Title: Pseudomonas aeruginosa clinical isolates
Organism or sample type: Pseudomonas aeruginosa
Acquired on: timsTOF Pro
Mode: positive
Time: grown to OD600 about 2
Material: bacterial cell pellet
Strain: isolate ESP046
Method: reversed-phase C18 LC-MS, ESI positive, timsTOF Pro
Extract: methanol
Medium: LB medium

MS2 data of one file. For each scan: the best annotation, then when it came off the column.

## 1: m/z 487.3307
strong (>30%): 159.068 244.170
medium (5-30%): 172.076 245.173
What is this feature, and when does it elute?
Ion formula C32H43N2O2+; adduct and structure open. Retention time: 787 s.
Peak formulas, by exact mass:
  159.068: C10H9NO+•
  172.076: C11H10NO+
  244.170: C16H22NO+

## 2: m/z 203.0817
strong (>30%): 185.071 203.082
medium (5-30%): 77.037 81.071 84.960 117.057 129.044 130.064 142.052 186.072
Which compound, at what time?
Ion C11H11N2O2+, likely [M+H]+ of C11H10N2O2; structure open. Retention time: 1007 s.
Ranked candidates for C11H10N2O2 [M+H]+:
  Vasicinone, O=c1c2ccccc2nc2n1CCC2O 0.35
  something else 0.65
Peak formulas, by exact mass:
  129.044: C8H5N2+ (loss of C3H6O2)
  130.064: C9H8N+ (loss of C2H3NO2)
  185.071: C11H9N2O+ (loss of H2O)
  203.082: precursor

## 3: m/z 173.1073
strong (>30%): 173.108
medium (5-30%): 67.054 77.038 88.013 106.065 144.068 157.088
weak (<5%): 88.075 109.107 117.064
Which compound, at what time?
Ion formula C11H13N2+; adduct and structure open. Retention time: 820 s.
Peak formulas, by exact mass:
  67.054: C5H7+
  77.038: C6H5+ (loss of C5H8N2)
  106.065: C7H8N+ (loss of C4H5N)
  144.068: C9H8N2+•
  173.108: precursor

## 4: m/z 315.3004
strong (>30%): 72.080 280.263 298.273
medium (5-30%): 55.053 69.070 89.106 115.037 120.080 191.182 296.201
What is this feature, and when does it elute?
Ion C18H39N2O2+, likely [M+H]+ of C18H38N2O2; structure open. Retention time: 772 s.
Ranked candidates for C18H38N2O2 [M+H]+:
  CCCCCCCCCCCC(O)CC(=O)NCCCCN (in silico) 0.14
  something else 0.86
Peak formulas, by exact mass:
  55.053: C4H7+
  69.070: C5H9+
  72.080: C4H10N+
  89.106: C4H13N2+
  120.080: C8H10N+
  280.263: C18H34NO+ (loss of H2O + NH3)

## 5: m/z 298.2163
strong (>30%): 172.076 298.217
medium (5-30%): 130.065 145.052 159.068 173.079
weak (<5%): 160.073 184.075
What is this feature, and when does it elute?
Ion C20H28NO+, likely [M+H]+ of C20H27NO; structure open. Retention time: 937 s.
Ranked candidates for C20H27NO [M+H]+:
  2-[(Z)-undec-4-enyl]-1H-quinolin-4-one, CCCCCCC=CCCCc1cc(=O)c2ccccc2[nH]1 0.22
  something else 0.78
Peak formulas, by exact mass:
  130.065: C9H8N+
  145.052: C9H7NO+•
  159.068: C10H9NO+•
  172.076: C11H10NO+
  298.217: precursor

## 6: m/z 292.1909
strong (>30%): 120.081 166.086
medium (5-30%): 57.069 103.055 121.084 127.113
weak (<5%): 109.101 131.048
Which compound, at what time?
Neutral formula C17H25NO3 ([M+H]+); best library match Phe-C8:0, SMILES CCCCCCCC(=O)NC(Cc1ccccc1)C(=O)O. Retention time: 831 s.
Peak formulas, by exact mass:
  57.069: C4H9+ (piece *CCCC)
  103.055: C8H7+
  109.101: C8H13+
  120.081: C8H10N+ phenylalanine immonium
  127.113: C8H15O+ (piece *C(=O)CCCCCCC)
  166.086: C9H12NO2+ (piece *NC(Cc1ccccc1)C(=O)O)

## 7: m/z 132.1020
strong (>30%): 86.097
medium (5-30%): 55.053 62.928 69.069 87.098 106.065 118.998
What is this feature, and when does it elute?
Ion C6H14NO2+, likely [M+H]+ of C6H13NO2; structure open. Retention time: 999 s.
Ranked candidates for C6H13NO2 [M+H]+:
  Leucine, CC(C)CC(N)C(=O)O 0.19
  Isoleucine, CCC(C)C(N)C(=O)O 0.13
  something else 0.68
Peak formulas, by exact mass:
  69.069: C5H9+ (loss of CH5NO2)
  86.097: C5H12N+ (loss of CH2O2)

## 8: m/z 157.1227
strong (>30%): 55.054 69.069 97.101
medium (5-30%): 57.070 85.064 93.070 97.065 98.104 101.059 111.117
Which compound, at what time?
Ion C9H17O2+, likely [M+H]+ of C9H16O2; structure open. Retention time: 913 s.
Peak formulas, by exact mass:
  55.054: C4H7+
  57.070: C4H9+
  69.069: C5H9+ (loss of C4H8O2)
  85.064: C5H9O+ (loss of C4H8O)
  93.070: C7H9+ (loss of C2H8O2)
  97.065: C6H9O+ (loss of C3H8O)
  97.101: C7H13+ (loss of C2H4O2)
  101.059: C5H9O2+ (loss of C4H8)
  111.117: C8H15+ (loss of CH2O2)

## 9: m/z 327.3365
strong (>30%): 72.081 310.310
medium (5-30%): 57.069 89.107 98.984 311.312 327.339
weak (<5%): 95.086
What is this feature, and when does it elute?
[M+H]+ of C20H42N2O. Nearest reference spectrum palmitoylputrescine, CCCCCCCCCCCCCCCC(=O)NCCCCN; the fit is partial, so an isomer is as likely. Chain, branch and double-bond positions are not determined. Retention time: 929 s.
Peak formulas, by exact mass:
  57.069: C4H9+
  72.081: C4H10N+
  89.107: C4H13N2+
  95.086: C7H11+
  310.310: C20H40NO+ (loss of NH3)
  327.339: precursor

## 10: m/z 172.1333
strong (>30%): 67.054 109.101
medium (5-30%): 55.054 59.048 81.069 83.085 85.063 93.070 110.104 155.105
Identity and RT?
Ion formula C9H18NO2+; adduct and structure open. Retention time: 1072 s.
Peak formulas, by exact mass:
  55.054: C4H7+
  67.054: C5H7+
  81.069: C6H9+ (loss of C3H9NO2)
  83.085: C6H11+ (loss of C3H7NO2)
  93.070: C7H9+ (loss of C2H9NO2)
  109.101: C8H13+ (loss of CH5NO2)

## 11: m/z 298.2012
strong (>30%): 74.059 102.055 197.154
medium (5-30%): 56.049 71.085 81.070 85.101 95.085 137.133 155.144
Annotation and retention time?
Putatively 3-oxo-C12 homoserine lactone (C16H27NO4, [M+H]+): CCCCCCCCCC(=O)CC(=O)NC1CCOC1=O. Retention time: 867 s.
Peak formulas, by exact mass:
  56.049: C3H6N+
  71.085: C5H11+ (piece *CCCCC)
  74.059: C3H8NO+
  81.070: C6H9+
  85.101: C6H13+ (piece *CCCCCC)
  95.085: C7H11+
  102.055: C4H8NO2+ (piece *NC1CCOC1=O)
  137.133: C10H17+
  155.144: C10H19O+ (piece *C(=O)CCCCCCCCC)
  197.154: C12H21O2+ (piece *C(=O)CC(=O)CCCCCCCCC)

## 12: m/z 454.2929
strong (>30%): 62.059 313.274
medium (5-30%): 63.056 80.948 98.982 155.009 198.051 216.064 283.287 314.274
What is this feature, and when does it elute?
Lipid: LPE 16:0 (C21H44NO7P, [M+H]+). Retention time: 1002 s.
Peak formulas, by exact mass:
  62.059: C2H8NO+
  216.064: C5H15NO6P+
  313.274: C19H37O3+

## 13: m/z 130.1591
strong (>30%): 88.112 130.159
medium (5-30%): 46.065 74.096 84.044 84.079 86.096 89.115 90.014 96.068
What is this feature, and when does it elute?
Ion formula C8H20N+; adduct and structure open. Class: Organonitrogen compounds. Retention time: 1267 s.
Peak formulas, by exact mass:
  46.065: C2H8N+ (loss of C6H12)
  74.096: C4H12N+ (loss of C4H8)
  86.096: C5H12N+ (loss of C3H8)
  88.112: C5H14N+ (loss of C3H6)
  130.159: precursor

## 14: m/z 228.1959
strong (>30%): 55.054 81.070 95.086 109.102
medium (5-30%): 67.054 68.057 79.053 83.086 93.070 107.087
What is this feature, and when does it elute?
Ion formula C13H26NO2+; adduct and structure open. Retention time: 758 s.
Peak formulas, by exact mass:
  55.054: C4H7+
  67.054: C5H7+
  81.070: C6H9+
  83.086: C6H11+
  93.070: C7H9+
  95.086: C7H11+
  109.102: C8H13+

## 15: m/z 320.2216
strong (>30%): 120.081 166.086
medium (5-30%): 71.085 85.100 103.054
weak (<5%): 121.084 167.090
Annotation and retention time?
C19H29NO3, seen as [M+H]+. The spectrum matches Phe-C10:0, c1ccc(CC(NC(=O)CCCCCCCCC)C(=O)O)cc1 (MSI level 2). Retention time: 928 s.
Peak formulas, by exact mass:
  71.085: C5H11+ (piece *CCCCC)
  103.054: C8H7+
  120.081: C8H10N+ phenylalanine immonium
  166.086: C9H12NO2+ (piece *NC(Cc1ccccc1)C(=O)O)

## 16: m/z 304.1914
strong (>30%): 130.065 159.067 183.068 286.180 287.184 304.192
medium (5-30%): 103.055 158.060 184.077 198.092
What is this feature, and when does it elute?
Ion formula C18H26NO3+; adduct and structure open. Retention time: 785 s.
Peak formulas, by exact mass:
  103.055: C8H7+
  130.065: C9H8N+
  158.060: C10H8NO+
  159.067: C10H9NO+•
  286.180: C18H24NO2+ (loss of H2O)
  304.192: precursor

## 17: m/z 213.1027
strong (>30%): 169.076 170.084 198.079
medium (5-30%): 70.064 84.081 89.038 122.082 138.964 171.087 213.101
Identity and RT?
Ion C13H13N2O+, likely [M+H]+ of C13H12N2O; structure open. Retention time: 790 s.
Ranked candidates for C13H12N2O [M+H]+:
  Harmine, COc1ccc2c(c1)[nH]c1c(C)nccc12 0.26
  6-Methoxyharman, COc1ccc2[nH]c3c(C)nccc3c2c1 0.07
  something else 0.67
Peak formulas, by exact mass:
  70.064: C4H8N+
  89.038: C7H5+
  169.076: C11H9N2+ (loss of C2H4O)
  170.084: C11H10N2+•
  198.079: C12H10N2O+•

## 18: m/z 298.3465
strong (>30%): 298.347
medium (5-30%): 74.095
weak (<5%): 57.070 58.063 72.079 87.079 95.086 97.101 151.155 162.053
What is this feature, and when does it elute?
Ion formula C20H44N+; adduct and structure open. Retention time: 1046 s.
Peak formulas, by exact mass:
  57.070: C4H9+
  74.095: C4H12N+
  97.101: C7H13+
  298.347: precursor

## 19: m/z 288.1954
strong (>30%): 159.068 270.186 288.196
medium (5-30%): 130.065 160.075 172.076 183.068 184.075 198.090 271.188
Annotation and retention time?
Ion formula C18H26NO2+; adduct and structure open. Retention time: 763 s.
Peak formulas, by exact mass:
  130.065: C9H8N+
  159.068: C10H9NO+•
  160.075: C10H10NO+
  172.076: C11H10NO+
  270.186: C18H24NO+ (loss of H2O)
  288.196: precursor

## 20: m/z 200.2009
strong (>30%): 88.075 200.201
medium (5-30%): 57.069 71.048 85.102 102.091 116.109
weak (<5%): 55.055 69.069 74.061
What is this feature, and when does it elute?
Ion C12H26NO+, likely [M+H]+ of C12H25NO; structure open. Retention time: 932 s.
Ranked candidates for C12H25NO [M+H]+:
  Dodecanamide, CCCCCCCCCCCC(N)=O 0.47
  something else 0.53
Peak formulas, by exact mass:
  55.055: C4H7+
  85.102: C6H13+
  88.075: C4H10NO+
  102.091: C5H12NO+ (loss of C7H14)
  200.201: precursor

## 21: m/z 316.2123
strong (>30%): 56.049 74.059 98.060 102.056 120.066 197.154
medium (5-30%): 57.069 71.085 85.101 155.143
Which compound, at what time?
Level 3: C16H29NO5 | [M+H]+ | CCCCCCCCCC(=O)CC(=O)NC(CCO)C(=O)O or isomer. Retention time: 786 s.
Peak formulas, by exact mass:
  56.049: C3H6N+
  57.069: C4H9+
  71.085: C5H11+
  74.059: C3H8NO+
  85.101: C6H13+
  98.060: C5H8NO+
  102.056: C4H8NO2+
  120.066: C4H10NO3+
  155.143: C10H19O+
  197.154: C12H21O2+

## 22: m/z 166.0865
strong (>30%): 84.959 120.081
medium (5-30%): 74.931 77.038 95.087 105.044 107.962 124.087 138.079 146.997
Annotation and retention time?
Ion formula C9H12NO2+; adduct and structure open. Possibly formed in the source. Retention time: 831 s.
Peak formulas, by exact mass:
  77.038: C6H5+ (loss of C3H7NO2)
  120.081: C8H10N+ (loss of CH2O2)

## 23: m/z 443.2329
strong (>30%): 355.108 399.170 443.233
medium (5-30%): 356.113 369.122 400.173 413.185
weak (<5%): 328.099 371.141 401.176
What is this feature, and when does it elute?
Ion formula C28H31N2O3+; adduct and structure open. Class: Benzopyrans. Retention time: 830 s.
Peak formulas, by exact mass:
  399.170: C25H23N2O3+ (loss of C3H8)
  413.185: C26H25N2O3+ (loss of C2H6)
  443.233: precursor
